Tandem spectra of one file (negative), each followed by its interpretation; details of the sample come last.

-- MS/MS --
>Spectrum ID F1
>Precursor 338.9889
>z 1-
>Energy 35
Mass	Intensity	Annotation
78.9587	43	O3P-
96.9693	100	H2O4P-
102.9486	5
138.9800	3
158.9252	5
176.9355	6
241.0114	8	C6H10O8P-
338.9883	7	C6H13O12P2- (precursor)
C6H13O12P2-; most likely C6H14O12P2 as [M-H]-. No structure assigned. Confidence 0.99. Eluted at 8 s.
Chance of each structure for C6H14O12P2 [M-H]-: Fosfructose, O=P(O)(O)OCC1OC(O)(COP(=O)(O)O)C(O)C1O 0.30; 1,6-di-O-phosphono-fructose, O=C(COP(=O)(O)O)C(O)C(O)C(O)COP(=O)(O)O 0.14; Fructose 2,6-bisphosphate, O=P(O)(O)OCC1OC(CO)(OP(=O)(O)O)C(O)C1O 0.13; none of these 0.43

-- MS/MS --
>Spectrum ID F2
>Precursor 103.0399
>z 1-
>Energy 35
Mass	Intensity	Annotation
57.0344	43	C3H5O-
59.0136	100	C2H3O2-
59.0877	21
60.9006	22
74.8891	24
75.0087	29	C2H3O3-
103.0399	43	C4H7O3- (precursor)
Composition C4H7O3-; not identified further. Confidence 0.99. Eluted at 13 s.

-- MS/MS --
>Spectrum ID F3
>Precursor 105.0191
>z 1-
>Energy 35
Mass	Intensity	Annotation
59.0136	24	C2H3O2-
65.0881	10
67.9643	10
72.9930	16	C2HO3-
75.0085	68	C2H3O3-
105.0191	100	C3H5O4- (precursor)
Composition C3H5O4-; not identified further. Confidence 0.99. Eluted at 19 s.

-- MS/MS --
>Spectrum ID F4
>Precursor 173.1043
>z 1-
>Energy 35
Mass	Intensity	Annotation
74.0244	5	C2H4NO2- glycinate
75.0085	7
75.0278	5
104.0351	3
105.0383	9
131.0823	100	C5H11N2O2-
173.1040	4	C6H13N4O2- (precursor)
Best structure, with high confidence: Arginine, NC(N)=NCCCC(N)C(=O)O (C6H14N4O2, [M-H]-). Confidence 0.90. Eluted at 39 s.
Chance of each structure for C6H14N4O2 [M-H]-: Arginine, NC(N)=NCCCC(N)C(=O)O 0.90; none of these 0.10

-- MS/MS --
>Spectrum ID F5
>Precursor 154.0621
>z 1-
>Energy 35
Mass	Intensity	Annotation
66.0347	8	C4H4N-
67.0299	17	C3H3N2-
72.0088	15	C2H2NO2-
74.0244	3	C2H4NO2- glycinate
78.9588	10
80.0377	18	C4H4N2-•
81.0455	23	C4H5N2- from *Cc1cnc[nH]1
93.0455	100	C5H5N2-
108.0564	7	C5H6N3-
109.0404	4	C5H5N2O-
110.0721	14	C5H8N3-
136.0514	8	C6H6N3O-
137.0353	33	C6H5N2O2-
154.0619	79	C6H8N3O2- (precursor)
C6H9N3O2, seen as [M-H]-. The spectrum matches histidine, NC(Cc1cnc[nH]1)C(=O)O (MSI level 2). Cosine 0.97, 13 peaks. Eluted at 40 s.

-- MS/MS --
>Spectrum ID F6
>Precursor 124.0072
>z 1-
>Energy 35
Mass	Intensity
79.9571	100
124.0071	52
Best structure, with high confidence: Taurine, NCCS(=O)(=O)O (C2H7NO3S, [M-H]-). Likely class: Organic sulfonic acids and derivatives. Confidence 0.97. Eluted at 40 s.
Chance of each structure for C2H7NO3S [M-H]-: Taurine, NCCS(=O)(=O)O 0.97; none of these 0.03

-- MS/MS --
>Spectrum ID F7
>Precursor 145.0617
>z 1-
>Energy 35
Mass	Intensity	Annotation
58.0295	14	C2H4NO-
67.0299	4	C3H3N2-
74.0245	29	C2H4NO2-
82.0296	9	C4H4NO-
84.0452	37	C4H6NO-
86.0245	6	C3H4NO2-
87.0256	5
99.0562	4
100.9333	6
101.0718	13	C4H9N2O-
102.0558	16
109.0404	28	C5H5N2O-
127.0510	100	C5H7N2O2-
128.0350	36	C5H6NO3-
145.0616	61	C5H9N2O3- (precursor)
[M-H]- of Glutamine (C5H10N2O3); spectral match. N=C(O)CCC(N)C(=O)O The isomer Ala-gly (CC(N)C(=O)NCC(=O)O) fits about as well. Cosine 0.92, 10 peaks. Eluted at 41 s.

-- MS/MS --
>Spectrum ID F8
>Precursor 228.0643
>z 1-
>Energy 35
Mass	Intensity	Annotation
78.9588	100	O3P-
122.9850	4	C2H4O4P-
124.0071	6
168.0429	37	C4H11NO4P-
Composition C6H15NO6P-; not identified further. Confidence 1.00. Eluted at 41 s.

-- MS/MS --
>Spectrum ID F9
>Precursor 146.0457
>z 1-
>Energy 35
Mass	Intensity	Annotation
102.0558	100	C4H8NO2-
128.0351	45	C5H6NO3-
146.0456	24	C5H8NO4- (precursor)
Composition C5H8NO4-; not identified further. Confidence 1.00. Eluted at 42 s.

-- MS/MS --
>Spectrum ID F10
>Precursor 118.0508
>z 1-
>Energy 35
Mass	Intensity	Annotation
74.0245	100	C2H4NO2- glycinate
118.0507	12	C4H8NO3- (precursor)
Best structure, with high confidence: threonine, CC(O)C(N)C(=O)O (C4H9NO3, [M-H]-). Confidence 0.91. Eluted at 42 s.
Chance of each structure for C4H9NO3 [M-H]-: threonine, CC(O)C(N)C(=O)O 0.91; none of these 0.09

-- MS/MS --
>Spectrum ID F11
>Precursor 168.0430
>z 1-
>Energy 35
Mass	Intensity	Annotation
61.9881	32
62.9639	11
71.0136	6
78.9588	100	O3P-
80.9650	14
80.9744	11	H2O3P-
96.9693	9	H2O4P-
105.9744	6
106.9709	7
123.9850	5
124.9813	5
149.9816	4
Composition C4H11NO4P-; not identified further. Likely class: Organic phosphoric acids and derivatives. Confidence 1.00. Eluted at 44 s.

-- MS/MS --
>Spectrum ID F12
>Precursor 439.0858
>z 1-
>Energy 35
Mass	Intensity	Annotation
78.9588	27	O3P-
96.9693	100	H2O4P-
C12H24O15P-; most likely C12H25O15P as [M-H]-. No structure assigned. Confidence 0.98. Eluted at 48 s.
Chance of each structure for C12H25O15P [M-H]-: O=P(O)(O)OC(O)C(O)C(O)C(O)C(O)COC1OC(CO)C(O)C(O)C1O (in silico) 0.07; O=P(O)(O)OCC(O)C(O)C(O)C(O)C(O)OCC1OC(O)C(O)C(O)C1O (in silico) 0.03; none of these 0.90

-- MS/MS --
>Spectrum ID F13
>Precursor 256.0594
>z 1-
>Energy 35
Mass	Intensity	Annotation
58.0296	7
59.0136	100	C2H3O2-
60.0641	7
63.0004	7
71.0136	24	C3H3O2-
78.9587	32
80.9744	45
89.0242	21	C3H5O3-
100.0401	62	C4H6NO2-
101.0240	63	C4H5O3-
119.0347	73	C4H7O4-
131.0819	7
168.0724	6
176.1316	7
219.8471	12
256.0591	27	C8H15ClNO6- (precursor)
Formula C8H15NO6, ion [M+Cl]-. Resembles N-acetylglucosamine (CC(=O)NC1C(O)OC(CO)C(O)C1O) but not peak for peak; possibly an isomer. Could also be N-Acetyl-D-Mannosamine (CC(=O)NC(C=O)C(O)C(O)C(O)CO). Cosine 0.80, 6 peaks. Eluted at 48 s.

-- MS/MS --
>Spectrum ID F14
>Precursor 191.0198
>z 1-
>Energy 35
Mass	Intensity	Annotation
57.0343	8	C3H5O-
59.0136	16	C2H3O2-
71.0136	12	C3H3O2-
83.0136	4
87.0085	100	C3H3O3-
99.0084	7	C4H3O3-
111.0085	5	C5H3O3-
C6H7O7-; most likely C6H8O7 as [M-H]-. No structure assigned. Confidence 0.99. Eluted at 50 s.
Chance of each structure for C6H8O7 [M-H]-: O=C(O)C(=O)C(=O)C(O)C(O)CO 0.38; none of these 0.62

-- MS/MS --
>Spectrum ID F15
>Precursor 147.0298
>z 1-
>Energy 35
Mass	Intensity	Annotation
57.0343	11	C3H5O-
59.0135	100	C2H3O2-
71.0135	21	C3H3O2-
75.0085	17	C2H3O3-
78.9587	32
83.0704	3
85.0290	4
87.0085	7	C3H3O3-
90.0234	4
99.0086	7	C4H3O3-
101.0050	12
101.0242	9	C4H5O3-
102.0557	33
103.0592	9
110.9850	13
128.0349	8
129.0382	5
144.8345	4
147.0296	5	C5H7O5- (precursor)
Composition C5H7O5-; not identified further. Confidence 0.96. Eluted at 50 s.

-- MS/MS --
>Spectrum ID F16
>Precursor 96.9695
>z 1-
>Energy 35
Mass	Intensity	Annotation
78.9588	100	O3P-
96.9693	8	H2O4P- (precursor)
Composition H2O4P-; not identified further. May be an in-source fragment. Confidence 0.96. Eluted at 53 s.

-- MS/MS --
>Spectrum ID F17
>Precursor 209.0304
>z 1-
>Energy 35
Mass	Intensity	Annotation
57.0343	14	C3H5O-
59.0136	15	C2H3O2-
71.0136	13	C3H3O2-
75.0085	4	C2H3O3-
78.9587	16
80.9649	4
83.0135	5	C4H3O2-
85.0292	6	C4H5O2-
87.0085	100	C3H3O3-
96.9693	14
99.0084	11	C4H3O3-
101.0243	5	C4H5O3-
111.0084	7	C5H3O3-
129.0190	12	C5H5O4-
147.0295	6	C5H7O5-
173.0930	4
174.8394	4
C6H9O8-; most likely C6H10O8 as [M-H]-. No structure assigned. Confidence 0.99. Eluted at 54 s.
Chance of each structure for C6H10O8 [M-H]-: 2-hydroxy-2-(1,2,3-trihydroxypropyl)propanedioic acid, O=C(O)C(O)(C(=O)O)C(O)C(O)CO 0.08; O=C(O)C(=O)C(O)C(O)C(O)C(O)O (in silico) 0.05; none of these 0.87

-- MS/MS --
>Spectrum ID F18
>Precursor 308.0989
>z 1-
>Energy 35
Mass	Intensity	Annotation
87.0085	100	C3H3O3-
98.0608	17	C5H8NO-
170.0456	12	C7H8NO4-
Putatively N-acetylneuraminate (C11H19NO9, [M-H]-): CC(=O)NC1C(O)CC(O)(C(=O)O)OC1C(O)C(O)CO The spectrum does not separate it from Aceneuramic acid (CC(=O)NC(C(O)CC(=O)C(=O)O)C(O)C(O)C(O)CO). Eluted at 55 s.

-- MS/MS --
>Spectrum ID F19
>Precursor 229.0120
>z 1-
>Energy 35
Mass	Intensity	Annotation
78.9587	94	O3P-
96.9693	100	H2O4P-
138.9798	8	C2H4O5P-
Composition C5H10O8P-; not identified further. Confidence 1.00. Eluted at 56 s.

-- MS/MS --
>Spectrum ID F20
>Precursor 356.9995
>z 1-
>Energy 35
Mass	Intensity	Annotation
78.9588	29	O3P-
96.9693	100	H2O4P-
138.9798	4
259.0223	41	C6H12O9P-
Composition C6H15O13P2-; not identified further. Confidence 0.99. Eluted at 57 s.

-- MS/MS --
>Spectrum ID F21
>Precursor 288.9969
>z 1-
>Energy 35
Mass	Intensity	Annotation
57.0343	10	C3H5O-
59.0135	6	C2H3O2-
71.0135	5	C3H3O2-
78.9588	38	O3P-
85.0292	4
87.0085	42	C3H3O3-
96.9598	18
96.9693	100	H2O4P-
99.0085	7	C4H3O3-
101.0241	3
111.0084	4
129.0190	14	C5H5O4-
147.0296	7	C5H7O5-
191.0193	6	C6H7O7-
199.0010	3
C6H10O11P-; most likely C6H11O11P as [M-H]-. No structure assigned. Confidence 0.99. Eluted at 58 s.
Chance of each structure for C6H11O11P [M-H]-: O=C(O)C(O)(C(=O)O)C(O)C(O)COP(=O)(O)O (in silico) 0.08; 2,3,4-trihydroxy-5-phosphonooxyhexanedioic acid, O=C(O)C(O)C(O)C(O)C(OP(=O)(O)O)C(=O)O 0.07; 2,3,5-trihydroxy-4-phosphonooxyadipic acid, O=C(O)C(O)C(O)C(OP(=O)(O)O)C(O)C(=O)O 0.05; O=C(O)C(=O)C(O)C(O)C(O)C(O)OP(=O)(O)O (in silico) 0.03; none of these 0.77

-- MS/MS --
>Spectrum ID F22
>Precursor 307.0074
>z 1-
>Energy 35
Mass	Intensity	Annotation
57.0343	23	C3H5O-
59.0135	12	C2H3O2-
71.0135	11	C3H3O2-
75.0085	5	C2H3O3-
78.9587	6	O3P-
83.0136	6	C4H3O2-
85.0292	11	C4H5O2-
87.0085	100	C3H3O3-
96.9598	35
96.9693	16	H2O4P-
99.0085	16	C4H3O3-
101.0242	6	C4H5O3-
111.0083	9	C5H3O3-
129.0190	41	C5H5O4-
147.0296	43	C5H7O5-
191.0194	50
209.0301	14	C6H9O8-
Composition C6H12O12P-; not identified further. This ion alone may not settle the call. Confidence 0.95. Eluted at 58 s.

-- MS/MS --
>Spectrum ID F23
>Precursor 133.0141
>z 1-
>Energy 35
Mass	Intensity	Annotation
71.0136	91	C3H3O2-
72.9928	24	C2HO3-
78.9588	51
89.0241	9	C3H5O3-
96.9693	49
115.0034	100	C4H3O4-
133.0139	33	C4H5O5- (precursor)
Composition C4H5O5-; not identified further. Confidence 1.00. Eluted at 63 s.

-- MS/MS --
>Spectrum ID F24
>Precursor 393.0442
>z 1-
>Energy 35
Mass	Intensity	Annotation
78.9587	25	O3P-
96.9693	100	H2O4P-
115.0036	8	C4H3O4-
133.0139	23	C4H5O5-
259.0223	45	C6H12O9P-
Composition C10H18O14P-; not identified further. Confidence 0.97. Eluted at 64 s.

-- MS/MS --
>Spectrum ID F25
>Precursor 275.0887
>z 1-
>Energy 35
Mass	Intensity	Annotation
71.0135	8	C3H3O2-
78.9588	7
96.9693	8
102.0558	43	C4H8NO2-
115.0034	39	C4H3O4-
127.0510	7	C5H7N2O2-
128.0350	100	C5H6NO3-
146.0455	61	C5H8NO4-
159.0103	25
195.0773	5	C9H11N2O3-
239.0672	6	C10H11N2O5-
257.0779	5	C10H13N2O6-
275.0882	6	C10H15N2O7- (precursor)
Composition C10H15N2O7-; not identified further. Confidence 1.00. Eluted at 66 s.

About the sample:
Species: Homo sapiens
MS platform: Thermo Fusion Tribrid Orbitrap
Run details: material: colon biopsy; treatment: before FMT-AID; clinical group: ulcerative colitis; chromatography: Reversed phase; ACQUITY UPLC CSH C18 (100 x 1 mm, 1.7 um); factor: Pre-FMT; sample source: Biopsy
Dataset: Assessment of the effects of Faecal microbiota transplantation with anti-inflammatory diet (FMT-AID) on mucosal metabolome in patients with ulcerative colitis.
